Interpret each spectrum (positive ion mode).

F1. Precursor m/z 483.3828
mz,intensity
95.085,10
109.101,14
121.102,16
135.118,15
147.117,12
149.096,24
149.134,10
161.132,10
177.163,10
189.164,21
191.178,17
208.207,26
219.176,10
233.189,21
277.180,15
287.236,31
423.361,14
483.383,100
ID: Likely formula C32H50O3 ([M+H]+, ion C32H51O3+). It comes off at 8.8 min.
Peak assignments: 483.383: precursor | 423.361: C30H47O+ loss of C2H4O2 | 287.236: C20H31O+ loss of C12H20O2 | 277.180: C17H25O3+ | 233.189: C16H25O+ | 191.178: C14H23+ | 189.164: C14H21+ | 177.163: C13H21+ | 161.132: C12H17+ | 149.096: C10H13O+ | 147.117: C11H15+ | 121.102: C9H13+ | 109.101: C8H13+ | 95.085: C7H11+
Ranked candidates for C32H50O3 [M+H]+: CC(=O)OC1CCC2(C)C(CCC3(C)C2C(=O)C=C2C4C(C)C(C)CCC4(C)CCC23C)C1(C)C 16% | CC(=O)OC1CCC2(C)C(CCC3(C)C2C(=O)C=C2C4CC(C)(C)CCC4(C)CCC23C)C1(C)C 9% | CC(=O)OC1CCC2(C)C3=CC(=O)C4C5CC(C)(C)CCC5(C)CCC4(C)C3(C)CCC2C1(C)C 4% | CC(=O)OC1CCC2(C)C(CCC3(C)C2C(=O)C=C2C4C(C(C)C)CCC4(C)CCC23C)C1(C)C 4% | none of these 67%

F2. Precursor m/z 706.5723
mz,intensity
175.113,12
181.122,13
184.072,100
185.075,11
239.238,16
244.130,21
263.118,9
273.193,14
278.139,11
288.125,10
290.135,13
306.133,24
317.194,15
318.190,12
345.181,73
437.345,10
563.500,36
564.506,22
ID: Level 3: PC O-31:0 | C39H80NO7P | [M+H]+. Only the total of carbons and double bonds is known. It comes off at 8.9 min.
Peak assignments: 345.181: C17H30O5P+ | 290.135: C9H25NO7P+ | 244.130: C8H23NO5P+ | 184.072: C5H15NO4P+ | 181.122: C11H17O2+

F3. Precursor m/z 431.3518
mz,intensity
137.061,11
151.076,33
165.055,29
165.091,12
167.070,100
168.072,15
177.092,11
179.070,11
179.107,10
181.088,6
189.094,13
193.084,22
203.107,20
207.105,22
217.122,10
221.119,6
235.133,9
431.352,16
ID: Ion formula probably C28H47O3+. It comes off at 9.2 min.
Peak assignments: 431.352: precursor | 235.133: C14H19O3+ loss of C14H28 | 217.122: C14H17O2+ | 203.107: C13H15O2+ | 179.107: C11H15O2+ | 179.070: C10H11O3+ | 177.092: C11H13O2+ | 167.070: C9H11O3+ | 165.091: C10H13O2+ | 165.055: C9H9O3+ | 151.076: C9H11O2+

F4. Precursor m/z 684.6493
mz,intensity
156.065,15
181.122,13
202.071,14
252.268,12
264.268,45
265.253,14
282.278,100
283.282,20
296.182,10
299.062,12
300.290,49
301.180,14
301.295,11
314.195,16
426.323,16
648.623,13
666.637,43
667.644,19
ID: The ion is C42H86NO5+. It comes off at 9.3 min.
Peak assignments: 666.637: C42H84NO4+ loss of H2O | 300.290: C18H38NO2+ | 282.278: C18H36NO+ | 265.253: C18H33O+ | 264.268: C18H34N+ | 252.268: C17H34N+ | 181.122: C11H17O2+ | 156.065: C7H10NO3+

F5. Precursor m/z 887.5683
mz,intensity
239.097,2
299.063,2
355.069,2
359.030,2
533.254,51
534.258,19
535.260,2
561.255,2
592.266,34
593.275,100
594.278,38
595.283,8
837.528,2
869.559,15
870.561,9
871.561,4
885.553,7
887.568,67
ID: Likely formula C55H74N4O6 ([M+H]+, ion C55H75N4O6+). Class: Tetrapyrroles and derivatives. It comes off at 10.1 min.
Peak assignments: 887.568: precursor | 869.559: C55H73N4O5+ loss of H2O | 593.275: C35H37N4O5+ | 592.266: C37H38NO6+ | 533.254: C33H33N4O3+

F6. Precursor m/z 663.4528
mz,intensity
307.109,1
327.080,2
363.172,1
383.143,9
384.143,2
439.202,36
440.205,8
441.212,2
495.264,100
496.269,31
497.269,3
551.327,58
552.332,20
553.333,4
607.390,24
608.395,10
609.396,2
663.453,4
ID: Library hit: Tris(2,4-di-tert-butylphenyl)phosphate; C42H63O4P; [M+H]+; CC(C)(C)c1ccc(OP(=O)(Oc2ccc(C(C)(C)C)cc2C(C)(C)C)Oc2ccc(C(C)(C)C)cc2C(C)(C)C)c(C(C)(C)C)c1. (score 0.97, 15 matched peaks). It comes off at 10.3 min.
Peak assignments: 663.453: precursor | 607.390: C38H56O4P+ loss of C4H8 | 551.327: C34H48O4P+ loss of C8H16 | 495.264: C30H40O4P+ loss of C12H24 | 439.202: C26H32O4P+

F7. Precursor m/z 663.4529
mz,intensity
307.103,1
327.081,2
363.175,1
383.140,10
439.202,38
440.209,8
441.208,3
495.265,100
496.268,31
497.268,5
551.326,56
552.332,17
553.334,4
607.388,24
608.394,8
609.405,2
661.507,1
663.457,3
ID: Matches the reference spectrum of Tris(2,4-di-tert-butylphenyl)phosphate. Formula C42H63O4P, ion [M+H]+, structure CC(C)(C)c1cc(C(C)(C)C)ccc1OP(=O)(Oc1ccc(C(C)(C)C)cc1C(C)(C)C)Oc1ccc(C(C)(C)C)cc1C(C)(C)C. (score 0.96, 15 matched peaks). It comes off at 10.3 min.
Peak assignments: 663.457: precursor | 607.388: C38H56O4P+ loss of C4H8 | 551.326: C34H48O4P+ loss of C8H16 | 495.265: C30H40O4P+ loss of C12H24 | 439.202: C26H32O4P+ | 383.140: C22H24O4P+

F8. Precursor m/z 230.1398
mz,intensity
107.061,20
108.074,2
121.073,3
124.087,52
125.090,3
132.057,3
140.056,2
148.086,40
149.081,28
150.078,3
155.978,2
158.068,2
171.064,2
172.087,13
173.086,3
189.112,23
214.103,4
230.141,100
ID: The ion is C12H16N5+. Class: Diazines. It comes off at 12.3 min.
Peak assignments: 230.141: precursor | 189.112: C10H13N4+ loss of C2H3N | 172.087: C10H10N3+ loss of C2H6N2 | 150.078: C6H8N5+ loss of C6H8 | 149.081: C7H9N4+ loss of C5H7N | 148.086: C8H10N3+ loss of C4H6N2 | 124.087: C6H10N3+ loss of C6H6N2 | 107.061: C6H7N2+ loss of C6H9N3

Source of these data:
Organism: Atta texana
Acquired on: maXis
Material: ant trash material
Method: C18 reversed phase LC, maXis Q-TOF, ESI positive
Setting: trash location TM
Extract: dichloromethane-methanol (2:1)
Data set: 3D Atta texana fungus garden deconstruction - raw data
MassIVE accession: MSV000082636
